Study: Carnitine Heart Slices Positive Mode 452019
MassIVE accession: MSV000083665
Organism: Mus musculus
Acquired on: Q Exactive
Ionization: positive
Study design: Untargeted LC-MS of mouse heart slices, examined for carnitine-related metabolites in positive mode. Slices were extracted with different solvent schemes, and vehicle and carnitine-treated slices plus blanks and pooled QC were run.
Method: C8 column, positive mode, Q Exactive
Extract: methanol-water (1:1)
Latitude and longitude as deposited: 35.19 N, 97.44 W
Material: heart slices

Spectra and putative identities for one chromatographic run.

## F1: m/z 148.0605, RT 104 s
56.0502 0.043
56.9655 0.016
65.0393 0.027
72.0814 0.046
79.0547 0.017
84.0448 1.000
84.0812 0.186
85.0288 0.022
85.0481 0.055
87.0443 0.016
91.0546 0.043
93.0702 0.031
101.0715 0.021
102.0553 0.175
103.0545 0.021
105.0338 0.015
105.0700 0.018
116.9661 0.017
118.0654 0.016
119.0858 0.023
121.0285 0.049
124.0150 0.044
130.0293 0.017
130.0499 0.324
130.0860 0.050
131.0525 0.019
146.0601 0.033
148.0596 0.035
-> Best structure, with high confidence: glutamic acid, NC(CCC(=O)O)C(=O)O (C5H9NO4, [M+H]+). Likely class: Carboxylic acids and derivatives. Confidence 0.93.
Annotated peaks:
56.0502 = C3H6N+ (C2H4O4 lost)
84.0448 = C4H6NO+ (CH2O2 + H2O lost)
102.0553 = C4H8NO2+ (CH2O2 lost)
130.0499 = C5H8NO3+ (H2O lost)
148.0596 = C5H10NO4+ (precursor)
Candidates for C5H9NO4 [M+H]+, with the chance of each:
93% glutamic acid, NC(CCC(=O)O)C(=O)O
7% none of these

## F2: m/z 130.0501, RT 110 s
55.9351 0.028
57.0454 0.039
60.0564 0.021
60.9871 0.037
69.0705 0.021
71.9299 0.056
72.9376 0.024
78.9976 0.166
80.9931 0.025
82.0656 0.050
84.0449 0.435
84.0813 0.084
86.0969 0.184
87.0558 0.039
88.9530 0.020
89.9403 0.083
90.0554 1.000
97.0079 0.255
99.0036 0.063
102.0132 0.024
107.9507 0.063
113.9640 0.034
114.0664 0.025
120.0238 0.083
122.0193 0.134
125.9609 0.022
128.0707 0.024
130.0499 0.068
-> The ion is C5H8NO3+. Confidence 0.94.
Annotated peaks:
84.0449 = C4H6NO+ (CH2O2 lost)
130.0499 = C5H8NO3+ (precursor)
Candidates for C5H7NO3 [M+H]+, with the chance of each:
13% Pyroglutamic acid, O=C1CCC(C(=O)O)N1
87% none of these

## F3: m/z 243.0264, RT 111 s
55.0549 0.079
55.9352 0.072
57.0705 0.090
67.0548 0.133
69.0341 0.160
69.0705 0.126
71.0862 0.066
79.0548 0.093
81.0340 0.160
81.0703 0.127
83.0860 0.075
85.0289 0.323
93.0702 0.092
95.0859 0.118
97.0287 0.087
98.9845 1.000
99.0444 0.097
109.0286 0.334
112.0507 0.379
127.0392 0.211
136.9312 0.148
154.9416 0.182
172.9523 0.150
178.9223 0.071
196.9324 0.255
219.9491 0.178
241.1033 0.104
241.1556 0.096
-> The ion is C6H12O8P+. Another ion of the same compound would help confirm this. Confidence 0.97.
Annotated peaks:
55.0549 = C4H7+ (C2H5O8P lost)
57.0705 = C4H9+ (C2H3O8P lost)
67.0548 = C5H7+ (CH5O8P lost)
69.0341 = C4H5O+ (C2H7O7P lost)
69.0705 = C5H9+ (CH3O8P lost)
79.0548 = C6H7+ (H5O8P lost)
81.0340 = C5H5O+ (CH7O7P lost)
85.0289 = C4H5O2+ (C2H7O6P lost)
97.0287 = C5H5O2+ (CH7O6P lost)
98.9845 = H4O4P+ (C6H8O4 lost)
99.0444 = C5H7O2+ (CH5O6P lost)
109.0286 = C6H5O2+ (H7O6P lost)
127.0392 = C6H7O3+ (H5O5P lost)

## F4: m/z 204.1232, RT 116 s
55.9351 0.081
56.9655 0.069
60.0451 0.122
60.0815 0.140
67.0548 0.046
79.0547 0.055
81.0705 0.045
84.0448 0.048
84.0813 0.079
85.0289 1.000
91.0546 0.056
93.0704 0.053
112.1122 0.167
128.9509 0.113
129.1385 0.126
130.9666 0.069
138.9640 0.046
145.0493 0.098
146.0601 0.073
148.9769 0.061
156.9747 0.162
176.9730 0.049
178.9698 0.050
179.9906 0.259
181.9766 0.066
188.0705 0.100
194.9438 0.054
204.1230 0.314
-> The ion is C9H18NO4+. Confidence 1.00.
Annotated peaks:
60.0451 = C2H6NO+ (C7H12O3 lost)
60.0815 = C3H10N+ (C6H8O4 lost)
67.0548 = C5H7+ (C4H11NO4 lost)
79.0547 = C6H7+ (C3H11NO4 lost)
81.0705 = C6H9+ (C3H9NO4 lost)
84.0448 = C4H6NO+ (C5H12O3 lost)
84.0813 = C5H10N+ (C4H8O4 lost)
85.0289 = C4H5O2+ (C5H13NO2 lost)
91.0546 = C7H7+ (C2H11NO4 lost)
93.0704 = C7H9+ (C2H9NO4 lost)
112.1122 = C7H14N+ (C2H4O4 lost)
145.0493 = C6H9O4+ (C3H9N lost)
204.1230 = C9H18NO4+ (precursor)
Candidates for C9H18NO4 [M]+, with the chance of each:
19% Acetylcarnitine, CC(=O)OC(CC(=O)O)C[N+](C)(C)C
81% none of these

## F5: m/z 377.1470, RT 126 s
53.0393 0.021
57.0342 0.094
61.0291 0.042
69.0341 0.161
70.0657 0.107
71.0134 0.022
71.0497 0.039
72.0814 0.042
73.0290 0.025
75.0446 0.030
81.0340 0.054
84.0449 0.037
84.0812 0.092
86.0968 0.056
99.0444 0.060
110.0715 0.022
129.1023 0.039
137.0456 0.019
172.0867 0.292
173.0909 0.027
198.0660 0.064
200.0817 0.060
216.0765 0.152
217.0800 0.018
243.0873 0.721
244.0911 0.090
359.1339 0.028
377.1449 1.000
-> Riboflavin, C17H20N4O6, [M+H]+, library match (level 2). SMILES Cc1cc2nc3c(=O)[nH]c(=O)nc-3n(CC(O)C(O)C(O)CO)c2cc1C Stereochemistry is not determined. Compound class: Organoheterocyclic compounds > Pteridines and derivatives.
Annotated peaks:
53.0393 = C4H5+
57.0342 = C3H5O+
61.0291 = C2H5O2+
69.0341 = C4H5O+
71.0134 = C3H3O2+
71.0497 = C4H7O+
73.0290 = C3H5O2+
75.0446 = C3H7O2+
81.0340 = C5H5O+
99.0444 = C5H7O2+
172.0867 = C10H10N3+
198.0660 = C11H8N3O+ (C6H13NO5 lost)
200.0817 = C11H10N3O+ (C6H11NO5 lost)
216.0765 = C11H10N3O2+ (C6H11NO4 lost)
377.1449 = C17H21N4O6+ (precursor)
